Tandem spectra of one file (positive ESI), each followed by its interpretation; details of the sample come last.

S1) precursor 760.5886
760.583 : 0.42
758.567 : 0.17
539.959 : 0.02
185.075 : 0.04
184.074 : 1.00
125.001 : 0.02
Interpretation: PC 34:1, C42H82NO8P, [M+H]+; phosphatidylcholine by its class-specific fragments. Eluted at 5.2 min.

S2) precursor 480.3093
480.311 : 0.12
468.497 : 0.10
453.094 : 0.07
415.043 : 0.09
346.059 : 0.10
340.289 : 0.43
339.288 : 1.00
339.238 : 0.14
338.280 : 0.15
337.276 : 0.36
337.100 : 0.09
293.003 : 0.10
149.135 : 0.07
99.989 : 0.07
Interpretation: Fragments are those of a lysophosphatidylethanolamine. Mass fits LPE 18:1, C23H46NO7P, as [M+H]+. Eluted at 5.0 min.
Peaks:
- 337.276 = C21H37O3+
- 339.288 = C21H39O3+
- 480.311 = C23H47NO7P+ precursor

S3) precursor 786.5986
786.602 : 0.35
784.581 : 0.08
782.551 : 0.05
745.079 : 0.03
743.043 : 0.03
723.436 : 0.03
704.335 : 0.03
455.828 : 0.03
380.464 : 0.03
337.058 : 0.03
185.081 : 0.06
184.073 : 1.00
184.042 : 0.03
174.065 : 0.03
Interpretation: [M+H]+ of PC 36:2, C44H84NO8P (rule-based lipid annotation). Eluted at 5.2 min.
Peaks:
- 184.073 = C5H15NO4P+
- 185.081 = C9H13O4+
- 786.602 = C44H85NO8P+ precursor

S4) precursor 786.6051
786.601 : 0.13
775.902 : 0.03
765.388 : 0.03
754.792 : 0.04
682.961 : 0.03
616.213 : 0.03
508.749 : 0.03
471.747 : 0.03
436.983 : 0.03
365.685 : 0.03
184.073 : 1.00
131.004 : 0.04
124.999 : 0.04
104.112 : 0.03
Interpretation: Fragments are those of a phosphatidylcholine. Mass fits PC 36:2, C44H84NO8P, as [M+H]+. Eluted at 5.2 min.
Peaks:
- 184.073 = C5H15NO4P+
- 786.601 = C44H85NO8P+ precursor

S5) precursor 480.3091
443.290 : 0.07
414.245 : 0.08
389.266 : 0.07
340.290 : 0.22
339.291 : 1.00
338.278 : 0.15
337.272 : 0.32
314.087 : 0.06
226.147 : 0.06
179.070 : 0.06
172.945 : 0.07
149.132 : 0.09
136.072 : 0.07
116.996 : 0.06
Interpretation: Fragments are those of a lysophosphatidylethanolamine. Mass fits LPE 18:1, C23H46NO7P, as [M+H]+. Eluted at 5.1 min.
Peaks:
- 149.132 = C11H17+
- 179.070 = C10H11O3+
- 337.272 = C21H37O3+
- 339.291 = C21H39O3+

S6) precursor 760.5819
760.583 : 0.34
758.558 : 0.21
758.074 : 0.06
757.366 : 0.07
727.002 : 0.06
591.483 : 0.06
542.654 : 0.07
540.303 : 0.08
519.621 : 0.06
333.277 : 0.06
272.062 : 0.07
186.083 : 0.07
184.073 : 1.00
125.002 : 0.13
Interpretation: PC 34:1, C42H82NO8P, [M+H]+; phosphatidylcholine by its class-specific fragments. Eluted at 4.7 min.
Peaks:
- 184.073 = C5H15NO4P+
- 333.277 = C22H37O2+
- 760.583 = C42H83NO8P+ precursor

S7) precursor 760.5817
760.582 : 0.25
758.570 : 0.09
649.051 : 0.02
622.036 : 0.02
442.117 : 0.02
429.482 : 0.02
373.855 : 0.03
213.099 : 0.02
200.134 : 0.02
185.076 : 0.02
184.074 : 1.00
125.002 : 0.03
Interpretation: phosphatidylcholine; PC 34:1; C42H82NO8P; [M+H]+. Eluted at 5.1 min.
Peaks:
- 184.074 = C5H15NO4P+
- 760.582 = C42H83NO8P+ precursor

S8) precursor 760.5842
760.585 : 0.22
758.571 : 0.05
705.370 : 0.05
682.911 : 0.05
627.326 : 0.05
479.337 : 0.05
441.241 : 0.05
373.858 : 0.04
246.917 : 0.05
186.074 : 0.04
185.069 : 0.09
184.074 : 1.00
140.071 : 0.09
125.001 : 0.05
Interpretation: phosphatidylcholine; PC 34:1; C42H82NO8P; [M+H]+. Eluted at 4.9 min.
Peaks:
- 125.001 = C2H6O4P+
- 140.071 = C7H10NO2+
- 184.074 = C5H15NO4P+
- 760.585 = C42H83NO8P+ precursor

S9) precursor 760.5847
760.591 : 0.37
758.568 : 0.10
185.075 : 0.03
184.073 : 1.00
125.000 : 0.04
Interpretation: [M+H]+ of PC 34:1, C42H82NO8P (rule-based lipid annotation). Only the total of carbons and double bonds is known. Eluted at 5.3 min.
Peaks:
- 125.000 = C2H6O4P+
- 184.073 = C5H15NO4P+
- 760.591 = C42H83NO8P+ precursor

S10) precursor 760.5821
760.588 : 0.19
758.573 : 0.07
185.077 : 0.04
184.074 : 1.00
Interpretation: Level 3: PC 34:1 | C42H82NO8P | [M+H]+. Eluted at 5.2 min.
Peaks:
- 184.074 = C5H15NO4P+
- 760.588 = C42H83NO8P+ precursor

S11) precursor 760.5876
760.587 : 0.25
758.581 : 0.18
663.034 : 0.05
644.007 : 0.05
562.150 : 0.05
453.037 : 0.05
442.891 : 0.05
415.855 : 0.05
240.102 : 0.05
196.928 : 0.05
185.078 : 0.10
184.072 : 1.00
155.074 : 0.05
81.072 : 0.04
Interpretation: phosphatidylcholine; PC 34:1; C42H82NO8P; [M+H]+. Only the total of carbons and double bonds is known. Eluted at 4.8 min.
Peaks:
- 240.102 = C15H14NO2+

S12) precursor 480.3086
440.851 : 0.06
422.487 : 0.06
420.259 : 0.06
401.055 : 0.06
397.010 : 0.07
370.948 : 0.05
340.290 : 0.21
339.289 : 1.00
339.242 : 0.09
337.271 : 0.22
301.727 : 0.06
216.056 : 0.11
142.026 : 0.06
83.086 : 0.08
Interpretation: lysophosphatidylethanolamine; LPE 18:1; C23H46NO7P; [M+H]+. Eluted at 4.8 min.
Peaks:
- 83.086 = C6H11+
- 142.026 = C2H9NO4P+
- 339.289 = C21H39O3+

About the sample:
Acquired on: impact
Study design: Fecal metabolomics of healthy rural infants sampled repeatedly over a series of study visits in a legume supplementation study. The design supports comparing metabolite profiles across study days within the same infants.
Run type: blank
Method: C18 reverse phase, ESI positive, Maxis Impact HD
Study: Malawi Legume Study
